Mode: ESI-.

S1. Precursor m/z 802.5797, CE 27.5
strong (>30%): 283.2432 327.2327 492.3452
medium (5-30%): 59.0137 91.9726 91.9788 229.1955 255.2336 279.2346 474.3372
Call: Ion formula C47H81NO7P-; adduct and structure open. Eluted at 14.2 min.
Fragment ions: m/z 59.0137 C2H3O2-; m/z 229.1955 C17H25-; m/z 255.2336 C16H31O2-; m/z 279.2346 C18H31O2-; m/z 283.2432 C21H31-; m/z 474.3372 C25H49NO5P-; m/z 492.3452 C25H51NO6P-

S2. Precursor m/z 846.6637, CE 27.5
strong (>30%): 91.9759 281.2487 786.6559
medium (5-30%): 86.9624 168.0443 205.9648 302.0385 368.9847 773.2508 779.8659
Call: Ion C47H93NO9P-, likely [M+HCOO]- of C46H92NO7P; structure open. Eluted at 16.6 min.
Fragment ions: m/z 168.0443 C4H11NO4P-; m/z 281.2487 C18H33O2-

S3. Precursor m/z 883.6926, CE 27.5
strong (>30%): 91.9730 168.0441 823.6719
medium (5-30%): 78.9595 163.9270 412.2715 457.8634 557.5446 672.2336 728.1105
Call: SM 44:3;O2, C49H95N2O6P, [M+HCOO]-; sphingomyelin by its class-specific fragments. Eluted at 15.3 min.
Fragment ions: m/z 78.9595 O3P-; m/z 168.0441 C4H11NO4P-; m/z 823.6719 C48H92N2O6P- (loss of C2H4O2)

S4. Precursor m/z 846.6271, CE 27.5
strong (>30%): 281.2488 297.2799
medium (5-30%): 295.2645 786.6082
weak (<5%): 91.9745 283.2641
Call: Fragments are those of a phosphatidylcholine. Mass fits PC 18:1_19:0, C45H88NO8P, as [M+HCOO]-. Eluted at 14.2 min.
Fragment ions: m/z 281.2488 C18H33O2-; m/z 283.2641 C18H35O2-; m/z 295.2645 C19H35O2-; m/z 297.2799 C19H37O2-; m/z 786.6082 C44H85NO8P- (loss of C2H4O2)

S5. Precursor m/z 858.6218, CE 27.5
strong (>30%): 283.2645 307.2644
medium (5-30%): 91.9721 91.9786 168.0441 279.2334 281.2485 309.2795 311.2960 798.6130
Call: phosphatidylcholine; PC 38:2; C46H88NO8P; [M+HCOO]-. Eluted at 13.1 min.
Fragment ions: m/z 168.0441 C4H11NO4P-; m/z 279.2334 C18H31O2-; m/z 281.2485 C18H33O2-; m/z 283.2645 C18H35O2-; m/z 307.2644 C20H35O2-; m/z 309.2795 C20H37O2-; m/z 311.2960 C20H39O2-

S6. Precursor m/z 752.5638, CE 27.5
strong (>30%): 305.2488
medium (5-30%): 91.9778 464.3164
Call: Ion C43H79NO7P-, likely [M-H]- of C43H80NO7P; structure open. Eluted at 14.1 min.
Fragment ions: m/z 305.2488 C20H33O2-; m/z 464.3164 C23H47NO6P-

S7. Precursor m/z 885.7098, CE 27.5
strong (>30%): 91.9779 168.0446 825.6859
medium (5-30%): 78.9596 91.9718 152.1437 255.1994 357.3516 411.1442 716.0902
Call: sphingomyelin; SM 44:2;O2; C49H97N2O6P; [M+HCOO]-. Eluted at 16.5 min.
Fragment ions: m/z 78.9596 O3P-; m/z 152.1437 C10H18N-; m/z 825.6859 C48H94N2O6P- (loss of C2H4O2)

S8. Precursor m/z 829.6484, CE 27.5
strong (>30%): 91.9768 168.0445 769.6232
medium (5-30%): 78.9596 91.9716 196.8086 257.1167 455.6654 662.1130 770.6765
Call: Ion formula C46H90N2O8P-; adduct and structure open. Eluted at 13.7 min.
Fragment ions: m/z 78.9596 O3P-; m/z 769.6232 C44H86N2O6P- (loss of C2H4O2)

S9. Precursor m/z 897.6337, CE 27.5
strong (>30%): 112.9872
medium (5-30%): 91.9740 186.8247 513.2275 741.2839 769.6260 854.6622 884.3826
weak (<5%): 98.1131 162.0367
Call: Ion formula C47H91N2NaO10P-; adduct and structure open. Another ion of the same compound would help confirm this. Eluted at 13.3 min.
Fragment ions: m/z 513.2275 C23H39NaO9P-

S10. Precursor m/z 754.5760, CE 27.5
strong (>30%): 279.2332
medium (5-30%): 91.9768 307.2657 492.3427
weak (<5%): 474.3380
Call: Ion C43H81NO7P-, likely [M-H]- of C43H82NO7P; structure open. Likely class: Glycerophospholipids. Eluted at 15.0 min.
Fragment ions: m/z 279.2332 C18H31O2-; m/z 307.2657 C20H35O2-; m/z 474.3380 C25H49NO5P-

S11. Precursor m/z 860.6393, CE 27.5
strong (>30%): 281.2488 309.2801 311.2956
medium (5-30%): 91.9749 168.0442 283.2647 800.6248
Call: Lipid: PC 38:1 (C46H90NO8P, [M+HCOO]-). Eluted at 15.2 min.
Fragment ions: m/z 168.0442 C4H11NO4P-; m/z 281.2488 C18H33O2-; m/z 283.2647 C18H35O2-; m/z 309.2801 C20H37O2-; m/z 311.2956 C20H39O2-

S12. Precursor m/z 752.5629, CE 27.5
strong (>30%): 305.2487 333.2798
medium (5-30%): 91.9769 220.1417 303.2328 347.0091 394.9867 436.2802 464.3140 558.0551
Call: Ion C43H79NO7P-, likely [M-H]- of C43H80NO7P; structure open. Eluted at 13.4 min.
Fragment ions: m/z 303.2328 C20H31O2-; m/z 305.2487 C20H33O2-; m/z 333.2798 C22H37O2-; m/z 464.3140 C23H47NO6P-

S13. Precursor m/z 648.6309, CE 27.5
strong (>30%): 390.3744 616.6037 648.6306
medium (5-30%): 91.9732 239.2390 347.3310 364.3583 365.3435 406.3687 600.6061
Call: Ion formula C42H82NO3-; adduct and structure open. Eluted at 17.0 min.
Fragment ions: m/z 239.2390 C16H31O-; m/z 347.3310 C24H43O-; m/z 364.3583 C24H46NO-; m/z 365.3435 C24H45O2-; m/z 390.3744 C26H48NO-; m/z 406.3687 C26H48NO2-; m/z 600.6061 C41H78NO- (loss of CH4O2); m/z 616.6037 C41H78NO2- (loss of CH4O); m/z 648.6306 precursor

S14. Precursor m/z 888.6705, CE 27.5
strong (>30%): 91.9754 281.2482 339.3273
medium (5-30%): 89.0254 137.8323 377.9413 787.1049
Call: Ion C49H95NO10P-, likely [M+HCOO]- of C48H94NO8P; structure open. Eluted at 16.9 min.
Fragment ions: m/z 89.0254 C3H5O3-; m/z 281.2482 C18H33O2-; m/z 339.3273 C22H43O2-

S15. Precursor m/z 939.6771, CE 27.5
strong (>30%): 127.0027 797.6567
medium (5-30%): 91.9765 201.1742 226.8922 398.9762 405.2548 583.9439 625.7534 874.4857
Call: Ion formula C50H97N2NaO10P-; adduct and structure open. Another ion of the same compound would help confirm this. Eluted at 14.8 min.

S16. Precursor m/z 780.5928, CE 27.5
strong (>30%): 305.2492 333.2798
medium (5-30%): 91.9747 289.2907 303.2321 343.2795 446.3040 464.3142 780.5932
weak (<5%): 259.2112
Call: Ion C45H83NO7P-, likely [M-H]- of C45H84NO7P; structure open. Likely class: Glycerophospholipids. Eluted at 15.5 min.
Fragment ions: m/z 289.2907 C21H37-; m/z 303.2321 C20H31O2-; m/z 305.2492 C20H33O2-; m/z 333.2798 C22H37O2-; m/z 446.3040 C23H45NO5P-; m/z 464.3142 C23H47NO6P-; m/z 780.5932 precursor

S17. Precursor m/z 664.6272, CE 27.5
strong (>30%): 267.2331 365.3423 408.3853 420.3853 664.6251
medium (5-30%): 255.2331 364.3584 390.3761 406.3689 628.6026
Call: Ion formula C42H82NO4-; adduct and structure open. Eluted at 15.7 min.
Fragment ions: m/z 255.2331 C16H31O2-; m/z 267.2331 C17H31O2-; m/z 364.3584 C24H46NO-; m/z 365.3423 C24H45O2-; m/z 390.3761 C26H48NO-; m/z 406.3689 C26H48NO2-; m/z 408.3853 C26H50NO2-; m/z 420.3853 C27H50NO2-; m/z 628.6026 C42H78NO2- (loss of 2 H2O); m/z 664.6251 precursor

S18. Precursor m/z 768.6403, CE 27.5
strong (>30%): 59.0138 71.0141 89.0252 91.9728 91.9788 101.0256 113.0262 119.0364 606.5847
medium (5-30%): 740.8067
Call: Ion C45H86NO8-, likely [M-H]- of C45H87NO8; structure open. Eluted at 14.6 min.
Fragment ions: m/z 59.0138 C2H3O2-; m/z 71.0141 C3H3O2-; m/z 89.0252 C3H5O3-; m/z 101.0256 C4H5O3-; m/z 113.0262 C5H5O3-; m/z 119.0364 C4H7O4-; m/z 606.5847 C39H76NO3-

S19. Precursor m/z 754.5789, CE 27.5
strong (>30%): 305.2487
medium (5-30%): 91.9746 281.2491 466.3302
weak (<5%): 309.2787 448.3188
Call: Ion C43H81NO7P-, likely [M-H]- of C43H82NO7P; structure open. Likely class: Glycerophospholipids. Eluted at 14.5 min.
Fragment ions: m/z 281.2491 C18H33O2-; m/z 305.2487 C20H33O2-; m/z 309.2787 C20H37O2-; m/z 448.3188 C23H47NO5P-; m/z 466.3302 C23H49NO6P-

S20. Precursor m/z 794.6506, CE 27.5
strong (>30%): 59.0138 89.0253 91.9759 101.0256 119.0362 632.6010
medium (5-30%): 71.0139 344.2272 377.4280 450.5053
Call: Lipid HexCer 41:2;O2 (C47H89NO8, [M-H]-); chains and positions are not fixed. Eluted at 14.9 min.
Fragment ions: m/z 59.0138 C2H3O2-; m/z 71.0139 C3H3O2-; m/z 89.0253 C3H5O3-; m/z 101.0256 C4H5O3-; m/z 119.0362 C4H7O4-; m/z 344.2272 C21H30NO3-; m/z 450.5053 C31H64N-; m/z 632.6010 C41H78NO3-

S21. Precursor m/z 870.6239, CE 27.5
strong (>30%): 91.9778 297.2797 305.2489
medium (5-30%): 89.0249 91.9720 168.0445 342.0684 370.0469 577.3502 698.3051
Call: Ion formula C48H89NO10P-; adduct and structure open. Eluted at 13.3 min.
Fragment ions: m/z 89.0249 C3H5O3-; m/z 168.0445 C4H11NO4P-; m/z 297.2797 C19H37O2-; m/z 305.2489 C20H33O2-; m/z 577.3502 C29H54O9P-

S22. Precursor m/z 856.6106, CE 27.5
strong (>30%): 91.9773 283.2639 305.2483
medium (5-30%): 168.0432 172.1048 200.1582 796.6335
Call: Ion C47H87NO10P-, likely [M+HCOO]- of C46H86NO8P; structure open. Eluted at 13.9 min.
Fragment ions: m/z 168.0432 C4H11NO4P-; m/z 283.2639 C18H35O2-; m/z 305.2483 C20H33O2-

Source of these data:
Species: Mus musculus
Mass spectrometer: Thermo Q Exactive Orbitrap
Study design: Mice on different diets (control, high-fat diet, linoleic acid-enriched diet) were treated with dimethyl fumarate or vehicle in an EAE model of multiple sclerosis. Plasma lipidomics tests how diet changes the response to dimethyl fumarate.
This injection: treatment: dimethyl fumarate; material: blood plasma; medium: linoleic acid-enriched diet; diet: LA; chromatography: Reversed phase; Thermo Acclaim C30 (150 x 2.1mm,3um)
Dataset: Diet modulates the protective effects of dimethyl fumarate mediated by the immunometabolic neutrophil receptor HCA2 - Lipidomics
